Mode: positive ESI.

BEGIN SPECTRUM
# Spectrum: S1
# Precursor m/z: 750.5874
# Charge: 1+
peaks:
750.5867=734 "precursor"
361.2724=36
184.0738=103 "C9H12O4+•"
132.1022=309 "C6H14NO2+"
104.1074=999 "C5H14NO+"
86.0969=38
73.0283=18
END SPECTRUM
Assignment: The ion is C44H80NO8+. Class: Glycerolipids. (p = 0.99). Eluted at 22.4 min.

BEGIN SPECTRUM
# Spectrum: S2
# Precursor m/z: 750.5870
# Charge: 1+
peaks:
750.5863=988 "precursor"
361.2776=43
184.0735=124 "C9H12O4+•"
132.1023=322 "C6H14NO2+"
104.1075=999 "C5H14NO+"
END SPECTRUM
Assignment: The ion is C44H80NO8+. (p = 0.93). Eluted at 22.4 min.

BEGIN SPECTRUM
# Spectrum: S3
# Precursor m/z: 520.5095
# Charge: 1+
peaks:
520.5052=241 "precursor"
502.4970=197 "C34H64NO+ loss of H2O"
264.2683=999 "C18H34N+"
107.0850=44 "C8H11+"
95.0853=47 "C7H11+"
81.0702=64 "C6H9+"
END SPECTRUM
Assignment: The ion is C34H66NO2+. (p = 1.00). Eluted at 22.5 min.

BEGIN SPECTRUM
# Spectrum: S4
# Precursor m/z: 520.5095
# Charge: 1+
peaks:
520.5071=117 "precursor"
502.4995=203 "C34H64NO+ loss of H2O"
264.2691=999 "C18H34N+"
137.0607=65 "C8H9O2+"
109.1016=41 "C8H13+"
95.0862=77 "C7H11+"
81.0703=59 "C6H9+"
END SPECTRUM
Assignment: The ion is C34H66NO2+. (p = 1.00). Eluted at 22.5 min.

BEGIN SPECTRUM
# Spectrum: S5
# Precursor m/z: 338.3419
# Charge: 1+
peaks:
338.3414=999 "precursor"
321.3153=212 "C22H41O+ loss of NH3"
149.1326=44 "C11H17+"
135.1171=60 "C10H15+"
114.0915=76 "C6H12NO+"
109.1013=70 "C8H13+"
97.1018=149 "C7H13+"
95.0856=117 "C7H11+"
83.0858=185 "C6H11+"
69.0701=96 "C5H9+"
END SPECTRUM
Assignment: Level 3: C22H43NO | [M+H]+ | FA 22:1 amide or isomer. The chain is known only by its carbons and double bonds. Eluted at 22.5 min.

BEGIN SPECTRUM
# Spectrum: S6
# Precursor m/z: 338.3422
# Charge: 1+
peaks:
338.3409=999 "precursor"
321.3150=169 "C22H41O+ loss of NH3"
149.1332=39 "C11H17+"
135.1175=66 "C10H15+"
114.0916=64 "C6H12NO+"
109.1014=62 "C8H13+"
97.1014=134 "C7H13+"
95.0856=93 "C7H11+"
83.0860=195 "C6H11+"
81.0701=90 "C6H9+"
69.0698=79 "C5H9+"
END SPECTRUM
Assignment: Level 3: C22H43NO | [M+H]+ | FA 22:1 amide or isomer. The chain is known only by its carbons and double bonds. Eluted at 22.6 min.

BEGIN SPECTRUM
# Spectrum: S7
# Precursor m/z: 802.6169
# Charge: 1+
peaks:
802.6160=629 "precursor"
800.6016=440
184.0737=49
178.1075=67 "C7H16NO4+"
132.1020=362 "C6H14NO2+"
105.1104=56
104.1071=999 "C5H14NO+"
END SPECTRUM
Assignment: Ion C48H84NO8+, likely [M+H]+ of C48H83NO8; structure open. (p = 0.96). Eluted at 22.6 min.

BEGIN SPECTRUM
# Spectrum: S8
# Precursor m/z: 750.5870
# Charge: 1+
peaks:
750.5859=899 "precursor"
184.0734=264 "C9H12O4+•"
132.1018=314 "C6H14NO2+"
104.1071=999 "C5H14NO+"
86.0968=42 "C5H12N+"
END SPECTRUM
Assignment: The ion is C44H80NO8+. (p = 0.93). Eluted at 22.7 min.

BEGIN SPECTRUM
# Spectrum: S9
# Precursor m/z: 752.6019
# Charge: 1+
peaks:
752.6016=726 "precursor"
750.5869=322
361.2736=80 "C23H37O3+"
132.1026=288 "C6H14NO2+"
104.1072=999 "C5H14NO+"
86.0972=33
END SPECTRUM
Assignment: Ion formula probably C44H82NO8+. Eluted at 22.8 min.

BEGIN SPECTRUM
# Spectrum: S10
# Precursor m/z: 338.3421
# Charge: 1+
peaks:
338.3413=999 "precursor"
184.1720=35
135.1180=56 "C10H15+"
121.1013=84 "C9H13+"
111.0806=84 "C7H11O+"
97.1015=151 "C7H13+"
95.0858=103 "C7H11+"
83.0854=197 "C6H11+"
81.0702=101 "C6H9+"
69.0698=61 "C5H9+"
END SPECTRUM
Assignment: The ion is C22H44NO+. (p = 1.00). Eluted at 22.8 min.

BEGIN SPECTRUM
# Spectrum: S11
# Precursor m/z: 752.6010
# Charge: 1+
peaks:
752.6016=805 "precursor"
750.5869=187
361.2739=59 "C23H37O3+"
178.1079=65 "C7H16NO4+"
132.1023=309 "C6H14NO2+"
104.1072=999 "C5H14NO+"
86.0969=25
END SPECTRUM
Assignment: Ion formula probably C44H82NO8+. Eluted at 22.8 min.

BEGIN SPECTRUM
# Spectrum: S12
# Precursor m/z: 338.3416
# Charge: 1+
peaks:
338.3417=999 "precursor"
321.3147=201 "C22H41O+ loss of NH3"
198.1846=26
149.1321=38 "C11H17+"
135.1176=76 "C10H15+"
114.0918=90 "C6H12NO+"
109.1016=64 "C8H13+"
97.1018=158 "C7H13+"
95.0863=108 "C7H11+"
83.0858=191 "C6H11+"
69.0699=75 "C5H9+"
END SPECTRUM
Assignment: [M+H]+ of C22H43NO. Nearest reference: FA 22:1 amide; the fit is partial. Eluted at 22.8 min.

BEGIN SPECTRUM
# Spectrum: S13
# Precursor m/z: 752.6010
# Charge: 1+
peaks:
752.6017=850 "precursor"
750.5876=160
361.2740=60 "C23H37O3+"
178.1073=61 "C7H16NO4+"
132.1022=339 "C6H14NO2+"
104.1074=999 "C5H14NO+"
86.0968=41 "C5H12N+"
73.0290=13
END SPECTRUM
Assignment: Ion formula probably C44H82NO8+. Eluted at 22.8 min.

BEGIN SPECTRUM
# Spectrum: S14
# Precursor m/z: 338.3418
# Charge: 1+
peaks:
338.3417=999 "precursor"
321.3151=189 "C22H41O+ loss of NH3"
149.1322=32 "C11H17+"
128.1067=65
121.1013=65 "C9H13+"
111.1175=71 "C8H15+"
109.1012=58 "C8H13+"
97.1013=152 "C7H13+"
95.0858=111 "C7H11+"
83.0859=203 "C6H11+"
69.0703=86 "C5H9+"
END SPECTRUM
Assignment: Tentative: FA 22:1 amide (C22H43NO, [M+H]+). Eluted at 22.8 min.

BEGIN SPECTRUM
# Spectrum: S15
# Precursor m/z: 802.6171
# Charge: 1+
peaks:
802.6161=999 "precursor"
800.6003=257
472.3611=16
184.0729=92
132.1020=325 "C6H14NO2+"
104.1073=961 "C5H14NO+"
END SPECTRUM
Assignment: Ion C48H84NO8+, likely [M+H]+ of C48H83NO8; structure open. Class: Glycerolipids. (p = 0.96). Eluted at 22.8 min.

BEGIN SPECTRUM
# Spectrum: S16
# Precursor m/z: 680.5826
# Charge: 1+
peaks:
680.5797=999 "precursor"
309.2079=30 "C18H29O4+"
207.1749=187 "C14H23O+"
189.1644=79 "C14H21+"
165.1638=150 "C12H21+"
144.1019=93
123.1169=51 "C9H15+"
109.1016=103 "C8H13+"
105.0705=29 "C8H9+"
95.0856=175 "C7H11+"
86.0321=21
85.0287=564 "C4H5O2+"
81.0702=41 "C6H9+"
END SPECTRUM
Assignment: Level 4: C41H78NO6+. Eluted at 22.8 min.

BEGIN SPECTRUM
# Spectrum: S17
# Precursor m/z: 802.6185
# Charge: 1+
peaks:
802.6165=999 "precursor"
800.6009=195
472.3655=14
184.0737=101 "C9H12O4+•"
178.1078=62 "C7H16NO4+"
132.1021=310 "C6H14NO2+"
104.1072=976 "C5H14NO+"
END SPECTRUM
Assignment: Ion C48H84NO8+, likely [M+H]+ of C48H83NO8; structure open. (p = 0.96). Eluted at 22.9 min.

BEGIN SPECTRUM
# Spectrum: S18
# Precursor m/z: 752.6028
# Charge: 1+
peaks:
752.6010=999 "precursor"
750.5863=91
392.2940=24
361.2751=36
203.1785=10
178.1076=59 "C7H16NO4+"
132.1021=307 "C6H14NO2+"
104.1072=962 "C5H14NO+"
86.0970=32
END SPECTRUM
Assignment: Ion formula probably C44H82NO8+. Eluted at 22.9 min.

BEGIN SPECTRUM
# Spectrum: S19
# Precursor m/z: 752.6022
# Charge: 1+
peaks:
752.6017=775 "precursor"
750.5886=65
361.2743=37
178.1076=62 "C7H16NO4+"
132.1021=323 "C6H14NO2+"
104.1073=999 "C5H14NO+"
86.0967=35
73.0287=12
END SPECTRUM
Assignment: Ion formula probably C44H82NO8+. Eluted at 22.9 min.

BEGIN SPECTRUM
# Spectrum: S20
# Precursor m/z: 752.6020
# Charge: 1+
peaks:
752.6021=873 "precursor"
750.5859=45
392.2925=23
361.2740=35
178.1085=63 "C7H16NO4+"
132.1022=324 "C6H14NO2+"
104.1074=999 "C5H14NO+"
86.0967=37
73.0283=16
END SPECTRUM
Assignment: Ion formula probably C44H82NO8+. Eluted at 22.9 min.

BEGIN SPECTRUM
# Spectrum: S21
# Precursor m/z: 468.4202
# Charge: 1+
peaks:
468.4189=999 "precursor"
147.1160=15
123.1177=22 "C9H15+"
109.1012=22 "C8H13+"
97.1014=141 "C7H13+"
83.0859=108 "C6H11+"
69.0702=13 "C5H9+"
END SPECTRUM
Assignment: Ion C32H54NO+; neutral C32H53NO, RDBE 7; structure open. Eluted at 23.1 min.

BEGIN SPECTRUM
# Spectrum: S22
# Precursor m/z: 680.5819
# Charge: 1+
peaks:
680.5800=999 "precursor"
207.1743=194 "C14H23O+"
165.1642=178 "C12H21+"
144.1019=128
123.1177=63 "C9H15+"
109.1013=144 "C8H13+"
107.0861=25
97.1014=61 "C7H13+"
95.0860=195 "C7H11+"
85.0286=883 "C4H5O2+"
81.0706=73 "C6H9+"
END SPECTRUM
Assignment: Level 4: C41H78NO6+. Eluted at 23.1 min.

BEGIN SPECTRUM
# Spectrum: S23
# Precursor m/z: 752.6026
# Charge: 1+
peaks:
752.6010=989 "precursor"
496.3621=20
472.3629=18
361.2726=31
178.1075=70 "C7H16NO4+"
132.1020=341 "C6H14NO2+"
104.1071=999 "C5H14NO+"
86.0967=34
73.0283=14
END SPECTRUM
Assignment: Ion formula probably C44H82NO8+. Eluted at 23.2 min.

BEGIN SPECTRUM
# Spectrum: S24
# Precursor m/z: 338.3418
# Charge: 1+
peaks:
338.3417=999 "precursor"
321.3154=204 "C22H41O+ loss of NH3"
149.1327=37 "C11H17+"
135.1176=47 "C10H15+"
125.0970=40
114.0912=88 "C6H12NO+"
97.1012=171 "C7H13+"
95.0858=130 "C7H11+"
83.0861=186 "C6H11+"
69.0698=87 "C5H9+"
END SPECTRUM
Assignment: C22H43NO, [M+H]+: FA 22:1 amide or an isomer (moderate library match). Eluted at 23.3 min.

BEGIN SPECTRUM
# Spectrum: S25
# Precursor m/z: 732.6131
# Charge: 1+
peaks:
732.6119=999 "precursor"
730.6006=112
474.3787=158 "C26H52NO6+"
236.1499=189 "C10H22NO5+"
157.0501=42 "C7H9O4+"
144.1023=140
121.1014=119 "C9H13+"
105.0703=179 "C8H9+"
85.0288=559 "C4H5O2+"
81.0701=110 "C6H9+"
END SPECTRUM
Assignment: Precursor ion composition C45H82NO6+; no structure assigned. Eluted at 23.3 min.

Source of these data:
Organism or sample type: Orbicella faveolata
Instrument: impact II
Preparation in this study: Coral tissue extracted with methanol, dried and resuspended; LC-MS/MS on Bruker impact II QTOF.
Sample metadata: time: Summer; material: coral tissue extract
Study: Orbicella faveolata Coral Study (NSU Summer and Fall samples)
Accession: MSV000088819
